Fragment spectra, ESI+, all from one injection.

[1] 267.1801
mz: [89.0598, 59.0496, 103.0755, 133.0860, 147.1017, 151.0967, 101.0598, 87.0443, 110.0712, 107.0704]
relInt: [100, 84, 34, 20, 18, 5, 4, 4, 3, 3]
label: ["C4H9O2+", "C3H7O+", "C5H11O2+", "C6H13O3+", "C7H15O3+", null, "C5H9O2+", "C4H7O2+", null, null]
Assignment: Level 3: related to the [M+H]+ ion of 2,5,8,11,14-Pentaoxahexadecan-16-ol, COCCOCCOCCOCCOCCO, with +CH2 (+14.0157 Da). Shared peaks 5, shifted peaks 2. Ion C12H27O6+, neutral C12H26O6. Probably one more CH2 (methylated form or homolog); the site is not known. Treat the relationship as a lead only. Eluted at 147 s.

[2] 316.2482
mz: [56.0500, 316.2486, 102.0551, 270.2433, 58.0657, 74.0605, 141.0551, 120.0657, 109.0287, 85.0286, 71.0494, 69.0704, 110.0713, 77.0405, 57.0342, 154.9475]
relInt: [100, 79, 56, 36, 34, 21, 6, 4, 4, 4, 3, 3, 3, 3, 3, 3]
label: ["C3H6N+", "C17H34NO4+ precursor", "C4H8NO2+", "C16H32NO2+", "C3H8N+", "C3H8NO+", "C7H9O3+", null, null, null, null, null, null, null, null, null]
Assignment: Composition C17H34NO4+; not identified further. Class: Carboxylic acids and derivatives. Confidence 1.00. Eluted at 262 s.

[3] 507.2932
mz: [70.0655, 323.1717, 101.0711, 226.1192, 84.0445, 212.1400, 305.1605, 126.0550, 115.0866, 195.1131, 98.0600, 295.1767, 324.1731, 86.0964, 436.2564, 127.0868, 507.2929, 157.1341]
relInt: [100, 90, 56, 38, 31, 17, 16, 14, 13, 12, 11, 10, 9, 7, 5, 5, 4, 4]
label: ["C4H8N+", "C15H23N4O4+", "C4H9N2O+", "C10H16N3O3+", "C4H6NO+", "C10H18N3O2+", "C15H21N4O3+", "C6H8NO2+", "C5H11N2O+", "C10H15N2O2+", "C5H8NO+", "C14H23N4O3+", null, "C5H12N+", "C21H34N5O5+", "C6H11N2O+", "C24H39N6O6+ precursor", "C8H17N2O+"]
Assignment: Ion C24H39N6O6+, likely [M+H]+ of C24H38N6O6; structure open. Class: Carboxylic acids and derivatives. Confidence 1.00. Eluted at 193 s.

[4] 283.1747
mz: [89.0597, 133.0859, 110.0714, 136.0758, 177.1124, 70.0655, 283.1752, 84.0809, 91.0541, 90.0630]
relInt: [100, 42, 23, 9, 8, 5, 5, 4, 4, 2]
label: ["C4H9O2+", "C6H13O3+", null, null, "C8H17O4+", null, "C12H27O7+ precursor", null, null, null]
Assignment: C12H26O7, [M+H]+: Hexaethylene glycol or an isomer (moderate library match). O(CCO)CCOCCOCCOCCOCCO. Eluted at 135 s.

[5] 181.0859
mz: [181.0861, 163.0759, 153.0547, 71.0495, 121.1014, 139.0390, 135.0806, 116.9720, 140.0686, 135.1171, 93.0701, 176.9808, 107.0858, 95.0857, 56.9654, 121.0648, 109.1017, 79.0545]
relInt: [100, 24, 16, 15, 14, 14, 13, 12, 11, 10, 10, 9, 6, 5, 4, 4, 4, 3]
label: ["C10H13O3+ precursor", "C10H11O2+", "C8H9O3+", "C4H7O+", null, "C7H7O3+", "C9H11O+", null, null, null, "C7H9+", null, "C8H11+", "C7H11+", null, "C8H9O+", "C8H13+", "C6H7+"]
Assignment: Ion C10H13O3+, likely [M+H]+ of C10H12O3; structure open. Confidence 0.75. Eluted at 265 s.
Possible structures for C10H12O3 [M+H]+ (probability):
- 1-(2,4-Dihydroxyphenyl)-1-butanone, CCCC(=O)c1ccc(O)cc1O (0.07)
- 4-hydroxy-6-[(E)-pent-1-enyl]pyran-2-one, CCCC=Cc1cc(O)cc(=O)o1 (0.05)
- something else (0.88)

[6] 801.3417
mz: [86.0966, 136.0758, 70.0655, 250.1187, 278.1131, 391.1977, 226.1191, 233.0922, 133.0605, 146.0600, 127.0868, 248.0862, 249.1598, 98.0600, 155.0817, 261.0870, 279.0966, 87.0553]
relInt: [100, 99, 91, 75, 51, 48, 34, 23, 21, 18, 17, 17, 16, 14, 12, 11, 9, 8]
label: ["C5H12N+", "C8H10NO+", "C4H8N+", "C12H16N3O3+", "C13H16N3O4+", null, "C10H16N3O3+", "C12H13N2O3+", "C4H9N2O3+", "C9H8NO+", "C6H11N2O+", "C6H12N6O5+•", "C14H21N2O2+", "C5H8NO+", "C7H11N2O2+", "C13H13N2O4+", "C13H15N2O5+", "C3H7N2O+"]
Assignment: Composition C36H49N8O13+; not identified further. Confidence 0.98. Eluted at 155 s.

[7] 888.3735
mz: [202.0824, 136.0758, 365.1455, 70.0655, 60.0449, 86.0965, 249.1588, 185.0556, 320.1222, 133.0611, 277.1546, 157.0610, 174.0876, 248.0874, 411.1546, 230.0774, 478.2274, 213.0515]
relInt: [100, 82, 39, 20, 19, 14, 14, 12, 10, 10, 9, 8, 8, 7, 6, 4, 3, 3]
label: ["C7H12N3O4+", "C8H10NO+", null, "C4H8N+", "C2H6NO+", "C5H12N+", null, "C7H9N2O4+", "C11H14N9O3+", "C4H9N2O3+", "C15H21N2O3+", "C6H9N2O3+", "C6H12N3O3+", "C8H14N3O6+", null, null, null, null]
Assignment: Ion C39H54N9O15+, likely [M+H]+ of C39H53N9O15; structure open. Class: Peptidomimetics. Confidence 0.91. Eluted at 154 s.

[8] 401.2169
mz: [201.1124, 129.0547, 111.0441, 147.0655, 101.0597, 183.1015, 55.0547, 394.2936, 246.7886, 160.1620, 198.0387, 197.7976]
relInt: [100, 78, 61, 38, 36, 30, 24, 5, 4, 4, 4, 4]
label: ["C10H17O4+", "C6H9O3+", "C6H7O2+", "C6H11O4+", "C5H9O2+", "C10H15O3+", "C4H7+", null, null, null, null, null]
Assignment: Composition C20H33O8+; not identified further. Confidence 1.00. Eluted at 323 s.

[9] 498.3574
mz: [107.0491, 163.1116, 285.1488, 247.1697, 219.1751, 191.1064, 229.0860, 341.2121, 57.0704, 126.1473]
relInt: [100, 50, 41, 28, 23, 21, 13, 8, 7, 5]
label: ["C7H7O+", "C11H15O+", "C18H21O3+", "C16H23O2+", "C15H23O+", "C12H15O2+", "C14H13O3+", "C22H29O3+", "C4H9+", null]
Assignment: Composition C31H48NO4+; not identified further. Confidence 0.98. Eluted at 532 s.

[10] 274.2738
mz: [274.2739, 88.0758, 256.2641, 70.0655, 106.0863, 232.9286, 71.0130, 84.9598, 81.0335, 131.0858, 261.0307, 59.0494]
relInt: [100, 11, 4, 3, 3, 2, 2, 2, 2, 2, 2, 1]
label: ["C16H36NO2+ precursor", null, "C16H34NO+", null, null, null, null, null, null, null, null, "C3H7O+"]
Assignment: Composition C16H36NO2+; not identified further. Confidence 1.00. Eluted at 330 s.

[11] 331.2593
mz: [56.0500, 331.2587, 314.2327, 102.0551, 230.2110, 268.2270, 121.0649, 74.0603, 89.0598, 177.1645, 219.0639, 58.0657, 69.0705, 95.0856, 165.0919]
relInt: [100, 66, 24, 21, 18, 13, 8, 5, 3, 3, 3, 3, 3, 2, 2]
label: ["C3H6N+", "C17H35N2O4+ precursor", "C17H32NO4+", "C4H8NO2+", "C13H28NO2+", "C16H30NO2+", "C8H9O+", "C3H8NO+", null, null, null, null, null, null, null]
Assignment: Ion C17H35N2O4+, likely [M+H]+ of C17H34N2O4; structure open. Class: Carboxylic acids and derivatives. Confidence 0.92. Eluted at 230 s.

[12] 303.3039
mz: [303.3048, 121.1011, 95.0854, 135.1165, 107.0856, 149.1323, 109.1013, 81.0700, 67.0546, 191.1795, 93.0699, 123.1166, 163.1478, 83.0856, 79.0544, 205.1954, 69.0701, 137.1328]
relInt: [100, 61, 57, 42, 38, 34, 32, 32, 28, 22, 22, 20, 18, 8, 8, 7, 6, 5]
label: ["C22H39+ precursor", "C9H13+", "C7H11+", "C10H15+", "C8H11+", "C11H17+", "C8H13+", "C6H9+", "C5H7+", "C14H23+", "C7H9+", "C9H15+", "C12H19+", "C6H11+", "C6H7+", "C15H25+", "C5H9+", "C10H17+"]
Assignment: Composition C22H39+; not identified further. Confidence 0.98. Eluted at 495 s.
Possible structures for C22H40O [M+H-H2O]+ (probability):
- 2-ethyl-3-[(2Z,5Z)-octadeca-2,5-dienyl]oxirane, CCCCCCCCCCCCC=CCC=CCC1OC1CC (0.05)
- CCC=CCC=CCC=CC(O)CCCCCCCCCCC (in silico) (0.03)
- 2-dodecyl-3-[(2Z,5Z)-octa-2,5-dienyl]oxirane, CCC=CCC=CCC1OC1CCCCCCCCCCCC (0.03)
- something else (0.89)

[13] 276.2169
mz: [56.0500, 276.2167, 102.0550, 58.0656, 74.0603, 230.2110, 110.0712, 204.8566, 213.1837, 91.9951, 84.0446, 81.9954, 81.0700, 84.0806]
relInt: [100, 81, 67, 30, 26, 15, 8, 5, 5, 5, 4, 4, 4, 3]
label: ["C3H6N+", "C14H30NO4+ precursor", "C4H8NO2+", "C3H8N+", "C3H8NO+", "C13H28NO2+", null, null, null, null, "C4H6NO+", null, null, null]
Assignment: Ion C14H30NO4+, likely [M+H]+ of C14H29NO4; structure open. Class: Carboxylic acids and derivatives. Confidence 0.91. Eluted at 204 s.

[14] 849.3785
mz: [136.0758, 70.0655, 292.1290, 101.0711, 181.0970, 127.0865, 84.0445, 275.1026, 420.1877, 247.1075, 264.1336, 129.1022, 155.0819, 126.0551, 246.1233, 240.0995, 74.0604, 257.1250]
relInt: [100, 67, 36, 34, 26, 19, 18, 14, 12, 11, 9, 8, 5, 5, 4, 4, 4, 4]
label: ["C8H10NO+", "C4H8N+", "C14H18N3O4+", "C4H9N2O+", "C9H13N2O2+", "C6H11N2O+", "C4H6NO+", "C14H15N2O4+", null, "C13H15N2O3+", "C13H18N3O3+", "C6H13N2O+", "C7H11N2O2+", "C6H8NO2+", "C13H16N3O2+", "C11H10N7+", "C3H8NO+", null]
Assignment: Composition C41H53N8O12+; not identified further. Class: Polypeptides. Confidence 0.97. Eluted at 179 s.

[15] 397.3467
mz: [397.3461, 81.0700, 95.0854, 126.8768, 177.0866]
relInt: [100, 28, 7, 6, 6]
label: ["C28H45O+ precursor", "C6H9+", "C7H11+", null, null]
Assignment: Composition C28H45O+; not identified further. Confidence 0.97. Eluted at 575 s.
Possible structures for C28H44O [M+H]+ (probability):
- CC(C)CCCC(C)C1CCC2C3CC45C=CC(=O)C4CCC5(C)C3CCC12C (0.28)
- CC(C)C(C)C=CC(C)C1CCC2C3CC(=O)C45CC4CCC5(C)C3CCC12C (0.10)
- campesta-3,5-dien-7-one, CC(C)C(C)CCC(C)C1CCC2C3C(=O)C=C4C=CCCC4(C)C3CCC12C (0.07)
- something else (0.55)

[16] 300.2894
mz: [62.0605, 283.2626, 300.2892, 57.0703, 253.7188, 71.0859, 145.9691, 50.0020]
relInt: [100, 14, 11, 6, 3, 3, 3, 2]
label: ["C2H8NO+", "C18H35O2+", "C18H38NO2+ precursor", "C4H9+", null, null, null, null]
Assignment: [M+H]+ of NAE 16:0, C18H37NO2 (rule-based lipid annotation). Branching and the place of the chain on the backbone are not determined. Eluted at 436 s.

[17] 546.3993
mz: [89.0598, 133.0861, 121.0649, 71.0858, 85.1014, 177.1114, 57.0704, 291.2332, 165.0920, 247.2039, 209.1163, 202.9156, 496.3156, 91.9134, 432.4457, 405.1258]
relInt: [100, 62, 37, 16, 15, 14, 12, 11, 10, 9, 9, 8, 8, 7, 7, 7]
label: [null, null, "C8H9O+", "C5H11+", "C6H13+", null, "C4H9+", "C19H31O2+", "C10H13O2+", null, "C12H17O3+", null, null, null, null, null]
Assignment: Ion C29H56NO8+, likely [M+NH4]+ of C29H52O8; structure open. Confidence 0.97. Eluted at 414 s.
Possible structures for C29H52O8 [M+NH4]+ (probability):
- CCCCCCCCCc1ccc(OCCOCCOCCOCCOCCOCCOCCO)cc1 (0.49)
- CCCCCCC(C)(C)c1ccc(OCCOCCOCCOCCOCCOCCOCCO)cc1 (0.06)
- CCC(C)CCC(CC)c1ccc(OCCOCCOCCOCCOCCOCCOCCO)cc1 (0.05)
- CC(C)CCCCCCc1ccc(OCCOCCOCCOCCOCCOCCOCCO)cc1 (0.03)
- something else (0.37)

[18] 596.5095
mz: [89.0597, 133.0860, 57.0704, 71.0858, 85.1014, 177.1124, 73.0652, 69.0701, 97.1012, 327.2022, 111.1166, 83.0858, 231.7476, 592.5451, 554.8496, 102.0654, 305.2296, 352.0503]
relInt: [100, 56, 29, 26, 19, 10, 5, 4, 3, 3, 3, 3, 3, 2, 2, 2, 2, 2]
label: [null, null, "C4H9+", "C5H11+", "C6H13+", null, "C4H9O+", null, null, null, null, null, null, null, null, null, null, null]
Assignment: Ion C32H70NO8+, likely [M+NH4]+ of C32H66O8; structure open. Class: Organooxygen compounds. Confidence 0.96. Eluted at 551 s.
Possible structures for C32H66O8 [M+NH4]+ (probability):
- CCCCCCCCCCCCCCCCCCOCCOCCOCCOCCOCCOCCOCCO (0.51)
- something else (0.49)

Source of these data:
Source: Homo sapiens
Acquired on: Q Exactive
Run details: material: saliva; extract: 80% methanol; time: 12:00 h
Data set: SEED - Saliva Dataset
Keywords: saliva, human, SEED
Repository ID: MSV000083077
